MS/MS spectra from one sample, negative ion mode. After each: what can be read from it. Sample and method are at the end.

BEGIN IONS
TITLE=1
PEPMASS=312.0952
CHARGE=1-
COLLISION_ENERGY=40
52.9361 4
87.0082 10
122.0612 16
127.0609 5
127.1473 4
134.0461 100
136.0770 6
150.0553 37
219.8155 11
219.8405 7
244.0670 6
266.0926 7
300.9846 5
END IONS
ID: Composition C11H14N5O6-; not identified further. Retention 2.4 min.
Peak assignments: 244.0670 C7H10N5O5- | 150.0553 C8H8NO2- | 136.0770 C8H10NO- | 134.0461 C5H4N5- | 127.0609 C4H7N4O- | 122.0612 C7H8NO- | 87.0082 C3H3O3-

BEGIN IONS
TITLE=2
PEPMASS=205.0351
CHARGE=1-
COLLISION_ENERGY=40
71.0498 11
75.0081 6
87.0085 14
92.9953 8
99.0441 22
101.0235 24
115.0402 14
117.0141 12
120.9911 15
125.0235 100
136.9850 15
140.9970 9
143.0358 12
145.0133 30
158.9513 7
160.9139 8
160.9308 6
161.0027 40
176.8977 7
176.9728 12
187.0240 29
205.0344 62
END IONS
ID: Composition C7H9O7-; not identified further. Retention 2.7 min.
Peak assignments: 205.0344 C7H9O7- (precursor) | 187.0240 C7H7O6- | 145.0133 C5H5O5- | 125.0235 C6H5O3- | 115.0402 C5H7O3- | 101.0235 C4H5O3- | 99.0441 C5H7O2- | 87.0085 C3H3O3- | 75.0081 C2H3O3- | 71.0498 C4H7O-

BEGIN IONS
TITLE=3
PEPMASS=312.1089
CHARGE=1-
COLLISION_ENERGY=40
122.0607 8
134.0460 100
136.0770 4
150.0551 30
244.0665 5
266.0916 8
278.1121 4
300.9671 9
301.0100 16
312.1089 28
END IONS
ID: Composition C14H18NO7-; not identified further. This ion alone may not settle the call. Retention 2.4 min.
Peak assignments: 312.1089 C14H18NO7- (precursor) | 150.0551 C8H8NO2- | 134.0460 C4H8NO4- | 122.0607 C7H8NO-

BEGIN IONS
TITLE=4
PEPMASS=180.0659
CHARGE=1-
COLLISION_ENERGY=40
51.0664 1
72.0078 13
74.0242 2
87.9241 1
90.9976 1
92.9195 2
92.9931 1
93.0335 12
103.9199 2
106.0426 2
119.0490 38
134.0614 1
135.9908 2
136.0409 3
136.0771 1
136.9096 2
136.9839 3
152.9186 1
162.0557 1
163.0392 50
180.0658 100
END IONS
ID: Putatively Tyrosine (C9H11NO3, [M-H]-): NC(Cc1ccc(O)cc1)C(=O)O The spectrum does not separate it from 3-Hydroxyphenylalanine (NC(Cc1cccc(O)c1)C(=O)O). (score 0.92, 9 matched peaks). Retention 2.9 min.
Peak assignments: 180.0658 C9H10NO3- (precursor) | 163.0392 C9H7O3- | 162.0557 C9H8NO2- | 119.0490 C8H7O- | 93.0335 C6H5O- | 74.0242 C2H4NO2- | 72.0078 C2H2NO2-

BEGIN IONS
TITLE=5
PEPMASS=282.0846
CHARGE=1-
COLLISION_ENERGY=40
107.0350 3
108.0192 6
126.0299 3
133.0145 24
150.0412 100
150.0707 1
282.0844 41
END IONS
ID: Guanosine, C10H13N5O5, [M-H]-, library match (level 2). SMILES c12ncn(C3OC(CO)C(O)C3O)c1[nH]c(=N)nc2O No standard was run, so an isomer is possible. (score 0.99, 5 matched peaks). Retention 4.0 min.
Peak assignments: 282.0844 C10H12N5O5- (precursor) | 150.0412 C5H4N5O- (*n1cnc2c(O)nc(=N)[nH]c21) | 126.0299 C4H4N3O2- | 108.0192 C4H2N3O-

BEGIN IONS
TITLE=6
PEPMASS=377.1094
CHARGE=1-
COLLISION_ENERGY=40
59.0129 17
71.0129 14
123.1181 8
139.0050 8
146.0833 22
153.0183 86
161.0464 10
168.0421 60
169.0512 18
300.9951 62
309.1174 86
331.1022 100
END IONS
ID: Composition C15H21O11-; not identified further. Retention 4.8 min.
Peak assignments: 331.1022 C14H19O9- | 168.0421 C8H8O4-• | 153.0183 C7H5O4- | 123.1181 C9H15- | 71.0129 C3H3O2- | 59.0129 C2H3O2-

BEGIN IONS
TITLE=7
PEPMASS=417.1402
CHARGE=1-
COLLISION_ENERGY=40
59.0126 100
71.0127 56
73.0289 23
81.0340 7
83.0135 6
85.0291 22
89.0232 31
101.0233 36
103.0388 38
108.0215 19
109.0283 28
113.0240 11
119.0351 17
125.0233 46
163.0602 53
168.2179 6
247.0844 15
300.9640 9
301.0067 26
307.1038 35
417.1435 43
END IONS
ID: Ion C18H25O11-, likely [M-H]- of C18H26O11; structure open. Retention 4.8 min.
Candidates for C18H26O11 [M-H]-, with the chance of each: CC1OC(OCC2OC(Oc3ccc(O)cc3)C(O)C(O)C2O)C(O)C(O)C1O: 0.50 | none of these: 0.50
Peak assignments: 163.0602 C6H11O5- | 125.0233 C6H5O3- | 119.0351 C4H7O4- | 113.0240 C5H5O3- | 109.0283 C6H5O2- | 108.0215 C6H4O2-• | 103.0388 C4H7O3- | 101.0233 C4H5O3- | 89.0232 C3H5O3- | 85.0291 C4H5O2- | 83.0135 C4H3O2- | 81.0340 C5H5O- | 73.0289 C3H5O2- | 71.0127 C3H3O2- | 59.0126 C2H3O2-

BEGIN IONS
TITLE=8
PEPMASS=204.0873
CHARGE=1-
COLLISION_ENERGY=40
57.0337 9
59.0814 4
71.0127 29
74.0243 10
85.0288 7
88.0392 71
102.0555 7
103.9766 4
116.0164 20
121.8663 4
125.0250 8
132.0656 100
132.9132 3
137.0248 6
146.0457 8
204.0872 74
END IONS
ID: Composition C8H14NO5-; not identified further. Retention 4.6 min.
Peak assignments: 204.0872 C8H14NO5- (precursor) | 146.0457 C5H8NO4- | 132.0656 C5H10NO3- | 102.0555 C4H8NO2- | 88.0392 C3H6NO2- | 85.0288 C4H5O2- | 74.0243 C2H4NO2- | 71.0127 C3H3O2- | 57.0337 C3H5O-

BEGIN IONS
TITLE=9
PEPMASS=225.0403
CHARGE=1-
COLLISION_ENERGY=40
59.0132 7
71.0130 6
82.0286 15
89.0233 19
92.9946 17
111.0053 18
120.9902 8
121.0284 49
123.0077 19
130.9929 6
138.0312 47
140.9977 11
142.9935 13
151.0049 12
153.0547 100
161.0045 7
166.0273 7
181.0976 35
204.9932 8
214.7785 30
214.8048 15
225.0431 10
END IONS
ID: Composition C10H9O6-; not identified further. Retention 4.9 min.
Peak assignments: 153.0547 C8H9O3- | 138.0312 C7H6O3-• | 121.0284 C7H5O2- | 89.0233 C3H5O3- | 71.0130 C3H3O2- | 59.0132 C2H3O2-

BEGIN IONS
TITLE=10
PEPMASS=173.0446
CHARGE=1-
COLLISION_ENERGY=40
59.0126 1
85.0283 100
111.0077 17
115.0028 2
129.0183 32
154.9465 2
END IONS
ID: Composition C7H9O5-; not identified further. Retention 2.3 min.
Peak assignments: 129.0183 C5H5O4- | 111.0077 C5H3O3- | 85.0283 C4H5O2-

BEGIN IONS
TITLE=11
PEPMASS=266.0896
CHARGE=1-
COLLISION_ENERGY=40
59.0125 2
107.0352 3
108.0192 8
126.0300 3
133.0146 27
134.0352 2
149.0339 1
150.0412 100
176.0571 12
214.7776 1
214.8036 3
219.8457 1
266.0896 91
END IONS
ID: [M-H]-, C10H13N5O4, c1(O)nc(=N)[nH]c2c1ncn2C1CC(O)C(CO)O1, 2'-Deoxyguanosine [level 2] Isomers are not excluded. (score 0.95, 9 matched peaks). Retention 4.6 min.
Peak assignments: 266.0896 C10H12N5O4- (precursor) | 176.0571 C7H6N5O- | 150.0412 C5H4N5O- (*n1cnc2c(O)nc(=N)[nH]c21) | 149.0339 C7H5N2O2- | 134.0352 C6H4N3O- | 126.0300 C4H4N3O2- | 108.0192 C4H2N3O-

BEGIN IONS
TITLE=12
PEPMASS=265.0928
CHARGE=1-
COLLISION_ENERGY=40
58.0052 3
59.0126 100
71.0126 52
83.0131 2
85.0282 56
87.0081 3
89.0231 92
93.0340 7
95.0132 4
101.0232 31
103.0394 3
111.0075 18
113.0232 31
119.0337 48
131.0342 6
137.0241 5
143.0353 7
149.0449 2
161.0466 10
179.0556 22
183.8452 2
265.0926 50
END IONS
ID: Ion C10H17O8-, likely [M-H]- of C10H18O8; structure open. Likely class: Organooxygen compounds. Retention 4.8 min.
Candidates for C10H18O8 [M-H]-, with the chance of each: CC(C)(OC1OC(CO)C(O)C(O)C1O)C(=O)O: 0.12 | none of these: 0.88
Peak assignments: 265.0926 C10H17O8- (precursor) | 179.0556 C6H11O6- | 137.0241 C7H5O3- | 131.0342 C5H7O4- | 119.0337 C4H7O4- | 113.0232 C5H5O3- | 111.0075 C5H3O3- | 101.0232 C4H5O3- | 95.0132 C5H3O2- | 93.0340 C6H5O- | 89.0231 C3H5O3- | 85.0282 C4H5O2- | 71.0126 C3H3O2- | 59.0126 C2H3O2-

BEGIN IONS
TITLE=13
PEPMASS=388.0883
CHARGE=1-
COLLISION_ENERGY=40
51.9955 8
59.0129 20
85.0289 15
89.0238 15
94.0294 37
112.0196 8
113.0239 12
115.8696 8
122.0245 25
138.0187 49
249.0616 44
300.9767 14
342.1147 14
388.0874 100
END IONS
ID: Composition C15H18NO11-; not identified further. Retention 4.9 min.
Peak assignments: 388.0874 C15H18NO11- (precursor) | 138.0187 C6H4NO3- | 122.0245 C6H4NO2- | 113.0239 C5H5O3- | 94.0294 C5H4NO- | 89.0238 C3H5O3- | 85.0289 C4H5O2- | 59.0129 C2H3O2- | 51.9955 C3O-•

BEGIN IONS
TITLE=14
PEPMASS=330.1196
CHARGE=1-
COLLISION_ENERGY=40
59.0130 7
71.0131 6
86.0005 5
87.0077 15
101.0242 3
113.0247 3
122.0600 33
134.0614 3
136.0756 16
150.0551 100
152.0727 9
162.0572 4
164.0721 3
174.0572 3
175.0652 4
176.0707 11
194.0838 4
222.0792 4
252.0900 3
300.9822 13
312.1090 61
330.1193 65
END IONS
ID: Ion C14H20NO8-, likely [M-H]- of C14H21NO8; structure open. Retention 2.4 min.
Candidates for C14H21NO8 [M-H]-, with the chance of each: Pyridoxine + O-Hex, Cc1ncc(COC2OC(CO)C(O)C(O)C2O)c(CO)c1O: 0.26 | Cc1ncc(COC2(CO)OC(CO)C(O)C2O)c(CO)c1O: 0.12 | Cc1ncc(COCC2OC(O)C(O)C(O)C2O)c(CO)c1O: 0.07 | none of these: 0.55
Peak assignments: 330.1193 C14H20NO8- (precursor) | 176.0707 C10H10NO2- | 150.0551 C8H8NO2- | 136.0756 C8H10NO- | 122.0600 C7H8NO- | 87.0077 C3H3O3- | 71.0131 C3H3O2- | 59.0130 C2H3O2-

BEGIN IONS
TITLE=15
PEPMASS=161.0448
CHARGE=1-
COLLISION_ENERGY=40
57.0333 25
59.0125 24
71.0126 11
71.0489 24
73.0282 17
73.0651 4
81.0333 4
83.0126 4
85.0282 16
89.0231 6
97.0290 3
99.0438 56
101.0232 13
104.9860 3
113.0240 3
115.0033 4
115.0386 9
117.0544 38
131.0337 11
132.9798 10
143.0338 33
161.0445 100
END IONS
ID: Composition C6H9O5-; not identified further. Retention 2.5 min.
Peak assignments: 161.0445 C6H9O5- (precursor) | 143.0338 C6H7O4- | 131.0337 C5H7O4- | 117.0544 C5H9O3- | 115.0386 C5H7O3- | 115.0033 C4H3O4- | 113.0240 C5H5O3- | 101.0232 C4H5O3- | 99.0438 C5H7O2- | 97.0290 C5H5O2- | 89.0231 C3H5O3- | 85.0282 C4H5O2- | 83.0126 C4H3O2- | 81.0333 C5H5O- | 73.0651 C4H9O- | 73.0282 C3H5O2- | 71.0489 C4H7O- | 71.0126 C3H3O2- | 59.0125 C2H3O2- | 57.0333 C3H5O-

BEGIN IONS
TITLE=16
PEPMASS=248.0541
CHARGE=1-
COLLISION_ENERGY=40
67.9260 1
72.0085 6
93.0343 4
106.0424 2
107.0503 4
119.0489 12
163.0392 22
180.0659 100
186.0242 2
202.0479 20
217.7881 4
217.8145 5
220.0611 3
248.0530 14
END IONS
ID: Composition C10H11NNaO5-; not identified further. This ion alone may not settle the call. Retention 2.9 min.
Peak assignments: 248.0530 C10H11NNaO5- (precursor) | 202.0479 C9H9NNaO3- | 180.0659 C9H10NO3- | 163.0392 C9H7O3- | 119.0489 C8H7O- | 93.0343 C6H5O- | 72.0085 C2H2NO2-

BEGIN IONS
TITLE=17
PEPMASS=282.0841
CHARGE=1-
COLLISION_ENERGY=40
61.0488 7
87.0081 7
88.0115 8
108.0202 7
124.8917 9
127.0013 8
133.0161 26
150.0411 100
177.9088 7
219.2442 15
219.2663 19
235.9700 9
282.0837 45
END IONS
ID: Ion C10H12N5O5-, likely [M-H]- of C10H13N5O5; structure open. Retention 2.3 min.
Candidates for C10H13N5O5 [M-H]-, with the chance of each: Guanosine, Nc1nc2c(ncn2C2OC(CO)C(O)C2O)c(=O)[nH]1: 0.34 | Crotonoside, Nc1nc(O)nc2c1ncn2C1OC(CO)C(O)C1O: 0.14 | Nc1c2ncn(C3OC(CO)C(O)C3O)c2nc[n+]1[O-]: 0.05 | none of these: 0.47
Peak assignments: 282.0837 C10H12N5O5- (precursor) | 150.0411 C5H4N5O- | 108.0202 C4H2N3O- | 87.0081 C3H3O3-

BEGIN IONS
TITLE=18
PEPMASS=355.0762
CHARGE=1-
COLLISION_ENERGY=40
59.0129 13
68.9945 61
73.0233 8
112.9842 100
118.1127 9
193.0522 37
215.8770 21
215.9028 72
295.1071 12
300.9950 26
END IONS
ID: Ion C12H14F3N2O7-, likely [M+CF3COO]- of C10H14N2O5; structure open. This ion alone may not settle the call. Retention 4.8 min.
Peak assignments: 112.9842 C2F3O2- | 68.9945 CF3- | 59.0129 C2H3O2-

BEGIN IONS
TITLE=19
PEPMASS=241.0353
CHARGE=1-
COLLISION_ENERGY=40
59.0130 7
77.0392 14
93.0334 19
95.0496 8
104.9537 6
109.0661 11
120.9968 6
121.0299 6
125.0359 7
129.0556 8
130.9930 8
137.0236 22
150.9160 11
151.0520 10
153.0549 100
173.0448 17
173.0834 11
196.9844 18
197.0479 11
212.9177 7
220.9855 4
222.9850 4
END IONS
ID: Composition C10H9O7-; not identified further. Retention 4.7 min.
Peak assignments: 153.0549 C8H9O3- | 137.0236 C7H5O3- | 109.0661 C7H9O- | 95.0496 C6H7O- | 93.0334 C6H5O- | 77.0392 C6H5- | 59.0130 C2H3O2-

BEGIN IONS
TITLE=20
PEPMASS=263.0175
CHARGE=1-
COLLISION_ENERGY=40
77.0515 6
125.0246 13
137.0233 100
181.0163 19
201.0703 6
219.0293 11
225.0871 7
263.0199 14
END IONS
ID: Composition C10H8NaO7-; not identified further. This ion alone may not settle the call. Retention 4.6 min.
Peak assignments: 137.0233 C7H5O3- | 125.0246 C6H5O3-

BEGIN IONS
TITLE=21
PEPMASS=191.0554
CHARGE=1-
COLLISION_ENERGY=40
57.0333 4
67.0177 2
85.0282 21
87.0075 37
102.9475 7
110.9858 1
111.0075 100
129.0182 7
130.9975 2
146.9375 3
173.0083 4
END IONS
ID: Composition C7H11O6-; not identified further. Retention 2.3 min.
Peak assignments: 129.0182 C5H5O4- | 111.0075 C5H3O3- | 87.0075 C3H3O3- | 85.0282 C4H5O2- | 57.0333 C3H5O-

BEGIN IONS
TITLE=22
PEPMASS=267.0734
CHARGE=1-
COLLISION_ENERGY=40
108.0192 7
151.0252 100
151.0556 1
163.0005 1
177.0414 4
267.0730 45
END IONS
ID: Ion C10H11N4O5-, likely [M-H]- of C10H12N4O5; structure open. Likely class: Purine nucleosides. Retention 4.7 min.
Candidates for C10H12N4O5 [M-H]-, with the chance of each: O=c1[nH]c(=O)c2ncn(C3CC(O)C(CO)O3)c2[nH]1: 0.14 | xanthosine, O=c1nc(O)c2c(ncn2C2CC(O)C(CO)O2)[nH]1: 0.11 | O=c1[nH]c2ncn(C3CC(O)C(CO)O3)c(=O)c2[nH]1: 0.04 | none of these: 0.71
Peak assignments: 267.0730 C10H11N4O5- (precursor) | 177.0414 C7H5N4O2- | 151.0252 C5H3N4O2- | 108.0192 C4H2N3O-

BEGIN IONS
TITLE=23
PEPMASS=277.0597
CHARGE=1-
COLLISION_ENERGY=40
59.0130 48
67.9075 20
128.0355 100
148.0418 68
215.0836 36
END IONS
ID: Ion C10H14ClN2O5-, likely [M+Cl]- of C10H14N2O5; structure open. Likely class: Pyrimidine nucleosides. This ion alone may not settle the call. Retention 4.8 min.
Peak assignments: 128.0355 C5H6NO3- | 59.0130 C2H3O2-

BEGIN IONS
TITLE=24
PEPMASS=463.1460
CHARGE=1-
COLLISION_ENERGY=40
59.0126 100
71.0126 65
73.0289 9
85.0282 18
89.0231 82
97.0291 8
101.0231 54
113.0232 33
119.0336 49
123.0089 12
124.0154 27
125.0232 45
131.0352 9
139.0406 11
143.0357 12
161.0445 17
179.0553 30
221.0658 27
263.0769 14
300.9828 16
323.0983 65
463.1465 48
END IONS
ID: Composition C19H27O13-; not identified further. Retention 4.8 min.
Peak assignments: 463.1465 C19H27O13- (precursor) | 221.0658 C8H13O7- | 179.0553 C6H11O6- | 161.0445 C6H9O5- | 125.0232 C6H5O3- | 124.0154 C6H4O3-• | 119.0336 C4H7O4- | 113.0232 C5H5O3- | 101.0231 C4H5O3- | 97.0291 C5H5O2- | 89.0231 C3H5O3- | 85.0282 C4H5O2- | 73.0289 C3H5O2- | 71.0126 C3H3O2- | 59.0126 C2H3O2-

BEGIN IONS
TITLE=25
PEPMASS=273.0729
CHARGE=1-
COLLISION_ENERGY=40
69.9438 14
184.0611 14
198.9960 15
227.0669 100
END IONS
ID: Composition C10H13N2O7-; not identified further. Retention 3.3 min.
Peak assignments: 227.0669 C9H11N2O5- | 184.0611 C8H10NO4-

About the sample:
Organism: Triticum aestivum
MS platform: Thermo Q Exactive HF-X Orbitrap
Study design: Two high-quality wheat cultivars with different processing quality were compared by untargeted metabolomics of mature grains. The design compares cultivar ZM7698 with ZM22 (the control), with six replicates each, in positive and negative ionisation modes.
Sample: strain: Zhoumai 22; material: grain; method: negative polarity, C18; extract: 80% methanol; cultivar: ZM22
Dataset: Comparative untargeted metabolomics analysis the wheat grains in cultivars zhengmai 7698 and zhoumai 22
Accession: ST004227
